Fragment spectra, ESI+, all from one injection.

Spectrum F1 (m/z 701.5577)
≤ 10 %	699.4796,698.5080,687.4292,678.7502,666.7648,655.5770,649.1185,644.0197,632.0252,593.9384,571.3599,521.7750,504.2216,442.9851,439.3406,378.8856,377.2965,373.2173,280.1001,187.0366,186.0829,185.0770
10–30 %	701.5561 [precursor]
> 70 %	184.0749 [C5H15NO4P+]
SM 34:2;O2, C39H77N2O6P, [M+H]+; sphingomyelin by its class-specific fragments. Only the total of carbons and double bonds is known. Elutes at 5.2 min.

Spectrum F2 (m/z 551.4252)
10–30 %	309.2197,297.2121,277.1999,241.1974 [C18H25+],201.1658 [C15H21+],185.1336 [C14H17+],183.1176 [C14H15+],171.1159,170.1067,163.1485 [C12H19+],157.1035,146.1056,105.0719
30–70 %	549.4104,211.1480,209.1332 [C16H17+],161.1329 [C12H17+],159.1161,147.1168 [C11H15+],145.1011 [C11H13+],143.0845,135.1186,121.1032,107.0863 [C8H11+]
> 70 %	551.4295 [precursor],175.1491 [C13H19+],133.1028 [C10H13+],119.0857 [C9H11+]
Ion formula C40H55O+; adduct and structure open. Class: Prenol lipids. Estimated probability 0.99. Elutes at 5.8 min.

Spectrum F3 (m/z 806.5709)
≤ 10 %	804.5662,802.5155,788.2236,783.0126,773.0830,735.1000,728.9656,727.3917,685.3365,675.4391 [C39H64O7P+],653.1233,651.3916,649.5163,626.6351,595.4414,490.2507,397.1498,337.2800,200.9686,182.9749,125.0458 [C3H9O5+],115.9340,112.9660,104.1056,90.9786
10–30 %	803.5258
30–70 %	806.5768 [precursor]
> 70 %	184.0743 [C5H15NO4P+]
phosphatidylcholine; PC 38:6; C46H80NO8P; [M+H]+. Only the total of carbons and double bonds is known. Elutes at 5.8 min.

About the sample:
Organism: Homo sapiens
Mass spectrometer: maXis
Preparation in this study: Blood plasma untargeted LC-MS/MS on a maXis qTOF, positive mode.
This injection: material: blood plasma; time: 360 min after dosing; clinical group: after antibiotics; treatment: probe drugs (omeprazole, dextromethorphan, caffeine, midazolam)
Dataset: INN - Drug Metabolism Blood
Tags: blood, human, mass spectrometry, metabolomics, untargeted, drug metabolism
